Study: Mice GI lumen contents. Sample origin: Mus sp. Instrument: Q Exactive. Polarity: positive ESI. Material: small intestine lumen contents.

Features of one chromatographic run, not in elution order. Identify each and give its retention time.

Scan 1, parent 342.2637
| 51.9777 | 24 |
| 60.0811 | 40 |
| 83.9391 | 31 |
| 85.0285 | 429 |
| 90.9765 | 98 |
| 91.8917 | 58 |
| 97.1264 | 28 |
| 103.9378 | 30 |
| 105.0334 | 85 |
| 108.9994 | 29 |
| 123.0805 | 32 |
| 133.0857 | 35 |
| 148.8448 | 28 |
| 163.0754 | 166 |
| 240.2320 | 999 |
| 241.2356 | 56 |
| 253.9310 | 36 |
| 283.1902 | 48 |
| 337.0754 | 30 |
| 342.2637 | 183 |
Fragments are those of a acylcarnitine. Mass fits CAR 12:1, C19H35NO4, as [M+H]+. Double-bond position and branching are not determined. RT = 4.2 min

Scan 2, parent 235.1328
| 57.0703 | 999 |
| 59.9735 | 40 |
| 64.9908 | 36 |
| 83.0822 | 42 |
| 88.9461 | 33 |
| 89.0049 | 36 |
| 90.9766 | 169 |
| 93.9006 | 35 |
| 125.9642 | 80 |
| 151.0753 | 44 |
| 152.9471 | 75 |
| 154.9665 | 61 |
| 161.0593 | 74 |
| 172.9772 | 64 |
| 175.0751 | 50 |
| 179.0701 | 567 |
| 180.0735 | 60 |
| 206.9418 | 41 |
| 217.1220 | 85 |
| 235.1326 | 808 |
Ion C14H19O3+, likely [M+H]+ of C14H18O3; structure open. RT = 4.6 min.
Possible structures for C14H18O3 [M+H]+ (probability): 7-tert-butyl-5,8-dihydroxy-3,4-dihydro-2H-naphthalen-1-one, CC(C)(C)c1cc(O)c2c(c1O)C(=O)CCC2, p=0.09 | 1-(3-acetyl-5-tert-butyl-2-hydroxyphenyl)ethanone, CC(=O)c1cc(C(C)(C)C)cc(C(C)=O)c1O, p=0.04 | CC(C)(C)c1cc(C(=O)O)c(O)c2c1CCC2, p=0.04 | other, p=0.83

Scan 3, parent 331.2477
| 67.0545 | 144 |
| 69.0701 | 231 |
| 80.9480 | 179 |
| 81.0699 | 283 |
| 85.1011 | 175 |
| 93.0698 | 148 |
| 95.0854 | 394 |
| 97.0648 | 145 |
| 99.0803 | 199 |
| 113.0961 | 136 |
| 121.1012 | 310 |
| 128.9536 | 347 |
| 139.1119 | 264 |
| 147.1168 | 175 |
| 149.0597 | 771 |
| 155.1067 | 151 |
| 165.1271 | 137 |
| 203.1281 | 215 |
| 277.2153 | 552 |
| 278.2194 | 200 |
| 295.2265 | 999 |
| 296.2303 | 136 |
Ion C18H35O5+, likely [M+H]+ of C18H34O5; structure open. RT = 4.1 min

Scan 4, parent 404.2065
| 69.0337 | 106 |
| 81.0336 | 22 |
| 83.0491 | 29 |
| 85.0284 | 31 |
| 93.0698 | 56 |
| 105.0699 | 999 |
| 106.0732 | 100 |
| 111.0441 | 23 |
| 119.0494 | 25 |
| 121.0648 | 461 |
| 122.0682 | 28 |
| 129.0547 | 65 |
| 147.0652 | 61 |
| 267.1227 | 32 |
Ion C22H30NO6+, likely [M+NH4]+ of C22H26O6; structure open. RT = 4.4 min.
Possible structures for C22H26O6 [M+NH4]+ (probability): Cc1ccc(C2OC3COC(c4ccc(C)cc4)OC3C(C(O)CO)O2)cc1, p=0.47 | Cc1ccc(C2OCC(C(O)C(O)C3COC(c4ccc(C)cc4)O3)O2)cc1, p=0.09 | Cc1ccccc1C1OC2COC(c3ccccc3C)OC2C(C(O)CO)O1, p=0.04 | Cc1ccc(C2OCC(C3OC(c4ccc(C)cc4)OC3C(O)CO)O2)cc1, p=0.03 | other, p=0.37

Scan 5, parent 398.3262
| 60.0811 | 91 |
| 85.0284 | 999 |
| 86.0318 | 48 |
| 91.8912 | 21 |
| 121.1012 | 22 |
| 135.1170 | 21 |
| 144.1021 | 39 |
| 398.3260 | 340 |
Composition C23H44NO4+; not identified further. Class: Fatty Acyls. RT = 5.1 min

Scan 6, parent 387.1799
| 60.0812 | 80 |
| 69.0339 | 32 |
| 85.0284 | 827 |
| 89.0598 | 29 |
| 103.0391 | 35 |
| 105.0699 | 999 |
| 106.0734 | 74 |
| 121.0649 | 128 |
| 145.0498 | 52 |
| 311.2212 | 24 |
Tentative composition C22H27O6+. RT = 4.4 min

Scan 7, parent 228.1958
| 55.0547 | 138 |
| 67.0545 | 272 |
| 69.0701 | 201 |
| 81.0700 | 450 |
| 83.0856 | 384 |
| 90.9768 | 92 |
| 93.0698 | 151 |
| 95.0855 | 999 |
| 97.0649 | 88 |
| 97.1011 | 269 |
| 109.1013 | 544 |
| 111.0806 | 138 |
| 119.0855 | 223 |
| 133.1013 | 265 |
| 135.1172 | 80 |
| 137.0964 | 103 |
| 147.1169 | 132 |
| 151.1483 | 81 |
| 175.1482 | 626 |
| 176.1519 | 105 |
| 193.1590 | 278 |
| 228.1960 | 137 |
Composition C13H26NO2+; not identified further. Class: Fatty Acyls. RT = 4.1 min

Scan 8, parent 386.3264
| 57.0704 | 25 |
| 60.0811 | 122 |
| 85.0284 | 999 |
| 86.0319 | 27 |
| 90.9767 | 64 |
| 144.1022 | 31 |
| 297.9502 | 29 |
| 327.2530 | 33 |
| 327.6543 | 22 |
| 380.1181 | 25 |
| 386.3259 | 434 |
Level 3: CAR 15:0 | C22H43NO4 | [M+H]+. RT = 5.2 min

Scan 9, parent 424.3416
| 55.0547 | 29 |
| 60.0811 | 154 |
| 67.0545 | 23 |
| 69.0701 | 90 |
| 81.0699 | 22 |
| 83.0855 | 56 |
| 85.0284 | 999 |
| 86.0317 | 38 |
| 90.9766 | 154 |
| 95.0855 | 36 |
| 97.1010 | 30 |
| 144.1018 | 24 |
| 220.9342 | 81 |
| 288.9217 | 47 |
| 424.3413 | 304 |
Composition C25H46NO4+; not identified further. RT = 5.2 min

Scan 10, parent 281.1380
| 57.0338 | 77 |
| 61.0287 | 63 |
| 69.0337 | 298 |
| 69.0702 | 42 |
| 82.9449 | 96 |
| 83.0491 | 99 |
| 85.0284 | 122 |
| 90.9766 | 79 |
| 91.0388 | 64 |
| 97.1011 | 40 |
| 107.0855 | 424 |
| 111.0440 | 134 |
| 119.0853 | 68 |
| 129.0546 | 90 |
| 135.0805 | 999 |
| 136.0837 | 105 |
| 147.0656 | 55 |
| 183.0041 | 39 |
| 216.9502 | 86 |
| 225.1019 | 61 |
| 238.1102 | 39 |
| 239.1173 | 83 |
Composition C15H21O5+; not identified further. RT = 4.8 min

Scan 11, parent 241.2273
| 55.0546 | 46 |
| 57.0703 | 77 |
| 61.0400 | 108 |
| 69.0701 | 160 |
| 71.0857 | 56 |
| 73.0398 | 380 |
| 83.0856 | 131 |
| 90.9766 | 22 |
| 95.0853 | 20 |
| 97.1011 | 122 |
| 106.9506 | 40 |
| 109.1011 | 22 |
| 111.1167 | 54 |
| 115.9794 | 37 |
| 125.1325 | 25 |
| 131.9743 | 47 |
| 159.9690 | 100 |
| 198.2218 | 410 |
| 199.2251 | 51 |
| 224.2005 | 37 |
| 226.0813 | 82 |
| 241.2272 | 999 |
Ion C14H29N2O+, likely [M+H]+ of C14H28N2O; structure open. RT = 4.5 min.
Possible structures for C14H28N2O [M+H]+ (probability): 5,5-dipentyl-1,3-diazinan-2-one, CCCCCC1(CCCCC)CNC(=O)NC1, p=0.08 | 4-undecylimidazolidin-2-one, CCCCCCCCCCCC1CNC(=O)N1, p=0.08 | other, p=0.84
